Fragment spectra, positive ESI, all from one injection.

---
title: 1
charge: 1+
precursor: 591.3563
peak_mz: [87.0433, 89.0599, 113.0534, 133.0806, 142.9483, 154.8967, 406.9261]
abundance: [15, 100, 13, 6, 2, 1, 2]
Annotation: [M+H]+ of C26H54O14: HO-PEG13-OH, OCCOCCOCCOCCOCCOCCOCCOCCOCCOCCOCCOCCOCCO. Class: Organooxygen compounds. It comes off at 788 s.
Peak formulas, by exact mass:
87.0433 C4H7O2+
89.0599 C4H9O2+
Chance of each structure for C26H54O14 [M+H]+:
HO-PEG13-OH, OCCOCCOCCOCCOCCOCCOCCOCCOCCOCCOCCOCCOCCO 0.93
other 0.07

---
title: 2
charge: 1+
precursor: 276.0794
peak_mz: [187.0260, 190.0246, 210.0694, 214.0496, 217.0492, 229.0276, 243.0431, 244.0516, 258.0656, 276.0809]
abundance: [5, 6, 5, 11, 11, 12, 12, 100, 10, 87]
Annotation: Formula C13H13N3O2S, ion [M+H]+. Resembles Collismycin A (COc1cc(-c2ccccn2)nc(C=NO)c1SC) but not peak for peak; possibly an isomer. It comes off at 805 s.
Peak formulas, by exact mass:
210.0694 C9H12N3OS+ (loss of C4H2O)
244.0516 C12H10N3OS+ (loss of CH4O)
276.0809 C13H14N3O2S+ precursor

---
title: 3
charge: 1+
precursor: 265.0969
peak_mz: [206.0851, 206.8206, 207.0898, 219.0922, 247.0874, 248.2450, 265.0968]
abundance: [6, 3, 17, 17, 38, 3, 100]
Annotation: C16H13N2O2+; most likely C16H12N2O2 as [M+H]+. No structure assigned. It comes off at 835 s.
Peak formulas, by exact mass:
207.0898 C14H11N2+ (loss of C2H2O2)
219.0922 C15H11N2+ (loss of CH2O2)
247.0874 C16H11N2O+ (loss of H2O)
265.0968 C16H13N2O2+ precursor
Chance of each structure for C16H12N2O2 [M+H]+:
[2-(9H-pyrido[3,4-b]indol-1-yl)furan-3-yl]methanol, OCc1ccoc1-c1nccc2c1[nH]c1ccccc12 0.22
Perlolyrine, OCc1ccc(-c2nccc3c2[nH]c2ccccc23)o1 0.17
OCc1ccc(-c2nccc3[nH]c4ccccc4c23)o1 0.04
other 0.57

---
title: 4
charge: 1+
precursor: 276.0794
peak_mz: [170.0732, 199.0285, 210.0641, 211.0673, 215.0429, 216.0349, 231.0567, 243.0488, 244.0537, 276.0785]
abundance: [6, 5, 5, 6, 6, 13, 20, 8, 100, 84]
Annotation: C13H13N3O2S, [M+H]+: Collismycin A or an isomer (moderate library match). COc1cc(-c2ccccn2)nc(C=NO)c1SC. It comes off at 842 s.
Peak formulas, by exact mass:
210.0641 C12H8N3O+ (loss of CH6OS)
231.0567 C12H11N2OS+ (loss of CH3NO)
244.0537 C12H10N3OS+ (loss of CH4O)
276.0785 C13H14N3O2S+ precursor

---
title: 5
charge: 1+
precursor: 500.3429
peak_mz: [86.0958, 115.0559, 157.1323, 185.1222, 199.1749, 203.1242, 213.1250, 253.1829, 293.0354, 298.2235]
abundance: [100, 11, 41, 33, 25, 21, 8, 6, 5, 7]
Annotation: C24H46N5O6+; most likely C24H45N5O6 as [M+H]+. No structure assigned. Class: Polypeptides. It comes off at 1101 s.
Peak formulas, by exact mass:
86.0958 C5H12N+
115.0559 C9H7+
157.1323 C8H17N2O+
298.2235 C14H28N5O2+

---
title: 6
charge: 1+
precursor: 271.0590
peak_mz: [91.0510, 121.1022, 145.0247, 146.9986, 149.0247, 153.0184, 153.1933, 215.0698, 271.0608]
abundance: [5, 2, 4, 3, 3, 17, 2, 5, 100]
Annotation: Ion formula C15H11O5+; adduct and structure open. It comes off at 1115 s.
Peak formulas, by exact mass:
149.0247 C8H5O3+
153.0184 C7H5O4+
215.0698 C13H11O3+ (loss of C2O2)
271.0608 C15H11O5+ precursor

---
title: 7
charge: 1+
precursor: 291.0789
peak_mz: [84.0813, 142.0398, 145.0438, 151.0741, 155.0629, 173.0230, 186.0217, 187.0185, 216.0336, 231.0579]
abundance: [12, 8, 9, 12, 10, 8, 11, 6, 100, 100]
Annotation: C14H15N2O3S+; most likely C14H14N2O3S as [M+H]+. No structure assigned. It comes off at 1130 s.
Peak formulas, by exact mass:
84.0813 C5H10N+
145.0438 C5H9N2OS+
151.0741 C9H11O2+
155.0629 C7H11N2S+
186.0217 C7H8NO3S+
187.0185 C6H7N2O3S+
231.0579 C12H11N2OS+ (loss of C2H4O2)

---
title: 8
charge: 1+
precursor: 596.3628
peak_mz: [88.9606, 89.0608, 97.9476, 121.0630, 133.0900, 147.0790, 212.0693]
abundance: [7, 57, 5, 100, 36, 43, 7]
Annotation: Ion formula C28H54NO12+; adduct and structure open. Class: Phenol ethers. It comes off at 1173 s.
Peak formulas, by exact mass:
89.0608 C4H9O2+
121.0630 C8H9O+
147.0790 C10H11O+
212.0693 C13H10NO2+

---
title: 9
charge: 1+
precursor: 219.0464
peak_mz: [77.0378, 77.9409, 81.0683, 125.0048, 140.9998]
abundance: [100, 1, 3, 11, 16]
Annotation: [M+H]+ of C12H10O2S: Diphenylsulfone, O=S(=O)(c1ccccc1)c1ccccc1. Class: Benzene and substituted derivatives. It comes off at 1235 s.
Peak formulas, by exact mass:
77.0378 C6H5+ phenyl
125.0048 C6H5OS+ (loss of C6H6O)
140.9998 C6H5O2S+ (loss of C6H6)
Chance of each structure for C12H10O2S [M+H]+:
Diphenylsulfone, O=S(=O)(c1ccccc1)c1ccccc1 0.92
other 0.08

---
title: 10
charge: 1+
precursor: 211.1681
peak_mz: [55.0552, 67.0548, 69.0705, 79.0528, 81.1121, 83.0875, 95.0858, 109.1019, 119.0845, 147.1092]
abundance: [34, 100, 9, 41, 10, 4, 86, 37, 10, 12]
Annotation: Ion formula C13H23O2+; adduct and structure open. It comes off at 1331 s.
Peak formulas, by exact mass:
55.0552 C4H7+
67.0548 C5H7+
69.0705 C5H9+
79.0528 C6H7+
95.0858 C7H11+
109.1019 C8H13+

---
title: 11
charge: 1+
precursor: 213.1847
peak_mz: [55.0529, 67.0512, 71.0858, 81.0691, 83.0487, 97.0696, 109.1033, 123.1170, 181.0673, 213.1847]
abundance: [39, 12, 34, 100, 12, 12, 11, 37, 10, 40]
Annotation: Ion formula C13H25O2+; adduct and structure open. It comes off at 1349 s.
Peak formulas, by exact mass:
55.0529 C4H7+
71.0858 C5H11+
81.0691 C6H9+
83.0487 C5H7O+
123.1170 C9H15+ (loss of C4H10O2)
213.1847 C13H25O2+ precursor

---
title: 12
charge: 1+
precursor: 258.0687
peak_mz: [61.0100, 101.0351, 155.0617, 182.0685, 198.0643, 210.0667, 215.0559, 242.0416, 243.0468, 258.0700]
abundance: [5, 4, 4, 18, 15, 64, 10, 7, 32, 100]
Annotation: C13H12N3OS+; most likely C13H11N3OS as [M+H]+. No structure assigned. It comes off at 1351 s.
Peak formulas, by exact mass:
61.0100 C2H5S+
198.0643 C11H8N3O+ (loss of C2H4S)
210.0667 C12H8N3O+ (loss of CH4S)
258.0700 C13H12N3OS+ precursor

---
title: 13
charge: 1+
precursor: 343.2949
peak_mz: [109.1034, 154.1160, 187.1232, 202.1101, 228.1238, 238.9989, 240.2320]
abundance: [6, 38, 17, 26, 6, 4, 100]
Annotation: Ion formula C19H39N2O3+; adduct and structure open. It comes off at 1431 s.
Peak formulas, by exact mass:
240.2320 C15H30NO+

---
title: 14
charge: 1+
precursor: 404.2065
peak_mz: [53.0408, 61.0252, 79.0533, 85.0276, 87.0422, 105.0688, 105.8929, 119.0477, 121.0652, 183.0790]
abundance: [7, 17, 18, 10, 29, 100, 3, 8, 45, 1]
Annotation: C22H30NO6+; most likely C22H26O6 as [M+NH4]+. No structure assigned. It comes off at 1445 s.
Peak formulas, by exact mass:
79.0533 C6H7+
85.0276 C4H5O2+
87.0422 C4H7O2+
105.0688 C8H9+
119.0477 C8H7O+
121.0652 C8H9O+
Chance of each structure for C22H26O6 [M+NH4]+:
Cc1ccc(C2OC3COC(c4ccc(C)cc4)OC3C(C(O)CO)O2)cc1 0.43
Cc1ccc(C2OCC(C(O)C(O)C3COC(c4ccc(C)cc4)O3)O2)cc1 0.09
Cc1ccccc1C1OC2COC(c3ccccc3C)OC2C(C(O)CO)O1 0.04
Cc1ccc(C2OCC(C3OC(c4ccc(C)cc4)OC3C(O)CO)O2)cc1 0.03
other 0.41

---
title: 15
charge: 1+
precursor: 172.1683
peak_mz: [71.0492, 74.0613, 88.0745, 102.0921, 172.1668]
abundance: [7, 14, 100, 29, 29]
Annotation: C10H22NO+; most likely C10H21NO as [M+H]+. No structure assigned. It comes off at 1465 s.
Peak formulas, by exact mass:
71.0492 C4H7O+
74.0613 C3H8NO+ (loss of C7H14)
88.0745 C4H10NO+ (loss of C6H12)
102.0921 C5H12NO+ (loss of C5H10)
Chance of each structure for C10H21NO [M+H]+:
Decanamide, CCCCCCCCCC(N)=O 0.46
other 0.54

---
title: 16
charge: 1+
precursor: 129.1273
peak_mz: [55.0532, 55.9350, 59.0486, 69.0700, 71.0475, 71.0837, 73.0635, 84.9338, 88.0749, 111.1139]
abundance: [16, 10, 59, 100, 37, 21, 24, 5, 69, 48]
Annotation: C8H17O+; most likely C8H16O as [M+H]+. No structure assigned. It comes off at 1485 s.
Peak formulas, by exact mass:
55.0532 C4H7+ (loss of C4H10O)
59.0486 C3H7O+ (loss of C5H10)
69.0700 C5H9+ (loss of C3H8O)
71.0475 C4H7O+ (loss of C4H10)
71.0837 C5H11+ (loss of C3H6O)
73.0635 C4H9O+ (loss of C4H8)

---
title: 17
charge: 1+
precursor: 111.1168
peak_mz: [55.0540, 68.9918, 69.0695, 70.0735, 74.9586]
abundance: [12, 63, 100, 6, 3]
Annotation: Ion formula C8H15+; adduct and structure open. It comes off at 1487 s.
Peak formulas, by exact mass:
55.0540 C4H7+ (loss of C4H8)
69.0695 C5H9+ (loss of C3H6)

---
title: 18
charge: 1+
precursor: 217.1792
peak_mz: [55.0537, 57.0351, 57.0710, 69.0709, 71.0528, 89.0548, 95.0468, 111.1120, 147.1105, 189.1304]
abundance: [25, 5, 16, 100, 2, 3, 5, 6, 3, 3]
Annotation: C12H25O3+; most likely C12H24O3 as [M+H]+. No structure assigned. It comes off at 1517 s.
Peak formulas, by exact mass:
55.0537 C4H7+
57.0351 C3H5O+
57.0710 C4H9+
69.0709 C5H9+
Chance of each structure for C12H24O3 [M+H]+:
CC(C)C(=O)OCC(C)(C)C(O)C(C)C 0.28
(1-hydroxy-2,2,4-trimethylpentan-3-yl) 2-methylpropanoate, CC(C)C(=O)OC(C(C)C)C(C)(C)CO 0.07
3-hydroxy-2,4,4-trimethylpentyl 2-methylpropanoate, CC(C)C(=O)OCC(C)C(O)C(C)(C)C 0.03
CC(C)C(=O)OC(C(C)CO)C(C)(C)C 0.03
other 0.59

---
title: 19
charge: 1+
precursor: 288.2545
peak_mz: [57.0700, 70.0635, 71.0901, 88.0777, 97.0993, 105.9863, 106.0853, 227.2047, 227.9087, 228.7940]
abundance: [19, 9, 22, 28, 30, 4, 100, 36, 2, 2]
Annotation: [M+H]+ of C16H33NO3: Lauryl diethanolamide, CCCCCCCCCCCC(=O)N(CCO)CCO, or an isomer much like it. It comes off at 1534 s.
Peak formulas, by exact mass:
57.0700 C4H9+
70.0635 C4H8N+
97.0993 C7H13+
106.0853 C4H12NO2+
Chance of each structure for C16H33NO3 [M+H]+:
Lauryl diethanolamide, CCCCCCCCCCCC(=O)N(CCO)CCO 0.15
other 0.85

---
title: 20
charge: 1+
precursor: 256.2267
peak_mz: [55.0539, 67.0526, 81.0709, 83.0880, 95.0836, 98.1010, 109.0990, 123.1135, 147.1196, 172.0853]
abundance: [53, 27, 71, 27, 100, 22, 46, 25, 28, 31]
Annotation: Ion formula C15H30NO2+; adduct and structure open. It comes off at 1539 s.
Peak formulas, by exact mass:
55.0539 C4H7+
67.0526 C5H7+
81.0709 C6H9+
95.0836 C7H11+

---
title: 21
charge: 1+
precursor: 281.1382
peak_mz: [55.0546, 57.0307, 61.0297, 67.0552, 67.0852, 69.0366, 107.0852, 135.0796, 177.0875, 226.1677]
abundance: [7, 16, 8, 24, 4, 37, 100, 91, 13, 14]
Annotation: Ion formula C15H21O5+; adduct and structure open. It comes off at 1542 s.
Peak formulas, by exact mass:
55.0546 C4H7+
61.0297 C2H5O2+
67.0552 C5H7+
107.0852 C8H11+
135.0796 C9H11O+
Chance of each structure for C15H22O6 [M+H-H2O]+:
Cc1ccc(C2OC(CO)C(O)C(C(O)CO)O2)cc1C 0.18
Cc1ccc(C2OCC(O)C(C(O)C(O)CO)O2)cc1C 0.08
other 0.74

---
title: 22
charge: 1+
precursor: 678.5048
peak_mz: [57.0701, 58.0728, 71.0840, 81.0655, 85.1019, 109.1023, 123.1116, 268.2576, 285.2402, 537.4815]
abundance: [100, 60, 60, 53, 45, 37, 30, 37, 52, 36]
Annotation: Level 3: PE 31:0 | C36H72NO8P | [M+H]+. It comes off at 1569 s.
Peak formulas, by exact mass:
57.0701 C4H9+
71.0840 C5H11+
85.1019 C6H13+
109.1023 C8H13+
285.2402 C17H33O3+

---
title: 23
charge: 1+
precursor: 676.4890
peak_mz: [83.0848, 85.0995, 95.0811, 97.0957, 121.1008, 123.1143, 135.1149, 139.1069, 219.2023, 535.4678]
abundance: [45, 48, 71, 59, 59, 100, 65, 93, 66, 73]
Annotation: [M+H]+ of PE 31:1, C36H70NO8P (rule-based lipid annotation). It comes off at 1580 s.
Peak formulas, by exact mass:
83.0848 C6H11+
85.0995 C6H13+
121.1008 C9H13+
135.1149 C10H15+
535.4678 C34H63O4+

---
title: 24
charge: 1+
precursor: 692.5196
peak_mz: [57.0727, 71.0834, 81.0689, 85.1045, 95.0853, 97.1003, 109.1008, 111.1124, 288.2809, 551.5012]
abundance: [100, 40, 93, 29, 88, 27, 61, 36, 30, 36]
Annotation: Lipid: PE 32:0 (C37H74NO8P, [M+H]+). It comes off at 1593 s.
Peak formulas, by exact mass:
81.0689 C6H9+
95.0853 C7H11+
97.1003 C7H13+
109.1008 C8H13+
551.5012 C35H67O4+

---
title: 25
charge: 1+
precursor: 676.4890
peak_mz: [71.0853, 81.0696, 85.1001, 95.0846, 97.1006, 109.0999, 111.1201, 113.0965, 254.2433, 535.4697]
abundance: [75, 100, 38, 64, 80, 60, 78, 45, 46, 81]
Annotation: Level 3: PE 31:1 | C36H70NO8P | [M+H]+. Only the total of carbons and double bonds is known. It comes off at 1606 s.
Peak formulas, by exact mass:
71.0853 C5H11+
81.0696 C6H9+
85.1001 C6H13+
95.0846 C7H11+
97.1006 C7H13+
109.0999 C8H13+
113.0965 C7H13O+
535.4697 C34H63O4+

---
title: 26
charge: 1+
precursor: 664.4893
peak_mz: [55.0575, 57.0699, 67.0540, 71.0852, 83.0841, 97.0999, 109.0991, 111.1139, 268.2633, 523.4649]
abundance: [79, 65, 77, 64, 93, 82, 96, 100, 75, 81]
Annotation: PE 30:0, C35H70NO8P, [M+H]+; phosphatidylethanolamine by its class-specific fragments. It comes off at 1606 s.
Peak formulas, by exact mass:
57.0699 C4H9+
67.0540 C5H7+
71.0852 C5H11+
83.0841 C6H11+
97.0999 C7H13+
109.0991 C8H13+
268.2633 C17H34NO+

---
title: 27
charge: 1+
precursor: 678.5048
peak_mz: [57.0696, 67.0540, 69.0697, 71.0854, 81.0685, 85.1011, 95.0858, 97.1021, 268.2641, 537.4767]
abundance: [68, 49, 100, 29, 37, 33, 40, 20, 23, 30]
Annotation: Ion formula C36H73NO8P+; adduct and structure open. Class: Glycerophospholipids. It comes off at 1616 s.
Peak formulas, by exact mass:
57.0696 C4H9+
67.0540 C5H7+
69.0697 C5H9+
71.0854 C5H11+
81.0685 C6H9+
85.1011 C6H13+
95.0858 C7H11+
97.1021 C7H13+
268.2641 C17H34NO+

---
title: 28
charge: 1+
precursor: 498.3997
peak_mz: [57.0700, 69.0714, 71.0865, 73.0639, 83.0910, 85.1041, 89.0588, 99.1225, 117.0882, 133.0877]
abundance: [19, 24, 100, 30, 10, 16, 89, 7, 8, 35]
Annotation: Ion formula C25H56NO8+; adduct and structure open. Class: Organooxygen compounds. It comes off at 1622 s.
Peak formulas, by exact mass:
57.0700 C4H9+
69.0714 C5H9+
71.0865 C5H11+
73.0639 C4H9O+
89.0588 C4H9O2+

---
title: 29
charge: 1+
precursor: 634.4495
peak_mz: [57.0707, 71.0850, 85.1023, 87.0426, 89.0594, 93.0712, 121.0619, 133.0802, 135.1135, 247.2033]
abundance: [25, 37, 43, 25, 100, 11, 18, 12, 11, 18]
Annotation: [M+NH4]+ of C33H60O10: Nonoxynol-9, CCCCCCCCCc1ccc(OCCOCCOCCOCCOCCOCCOCCOCCOCCO)cc1, or an isomer much like it. Class: Phenol ethers. It comes off at 1640 s.
Peak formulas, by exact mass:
57.0707 C4H9+
71.0850 C5H11+
85.1023 C6H13+
87.0426 C4H7O2+
89.0594 C4H9O2+
93.0712 C7H9+
247.2033 C17H27O+
Chance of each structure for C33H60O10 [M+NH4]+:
Nonoxynol-9, CCCCCCCCCc1ccc(OCCOCCOCCOCCOCCOCCOCCOCCOCCO)cc1 0.44
other 0.56

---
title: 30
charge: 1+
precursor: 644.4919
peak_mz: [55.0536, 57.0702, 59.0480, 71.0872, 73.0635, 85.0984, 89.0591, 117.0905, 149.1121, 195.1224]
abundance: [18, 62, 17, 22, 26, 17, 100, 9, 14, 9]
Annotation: C32H70NO11+; most likely C32H66O11 as [M+NH4]+. No structure assigned. Class: Organooxygen compounds. It comes off at 1641 s.
Peak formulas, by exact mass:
55.0536 C4H7+
57.0702 C4H9+
59.0480 C3H7O+
71.0872 C5H11+
73.0635 C4H9O+
89.0591 C4H9O2+
117.0905 C6H13O2+
195.1224 C8H19O5+
Chance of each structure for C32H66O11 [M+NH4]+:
CCCCCCCCCCCCOCCOCCOCCOCCOCCOCCOCCOCCOCCOCCO 0.50
CCCCCCCCCCOCCOCCOCCOCCOCCOCCOCCOCCOCCOCCOCC 0.07
CCCCCCCCOCCOCCOCCOCCOCCOCCOCCOCCOCCOCCOCCCC 0.04
other 0.39

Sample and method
Organism: Streptomyces sp.
Mass spectrometer: 6530A Q-TOF LC/MS
Sample metadata: latitude and longitude as deposited: 26.59 N, 102.03 W
Dataset: Mexican Actinobacterial Isolates
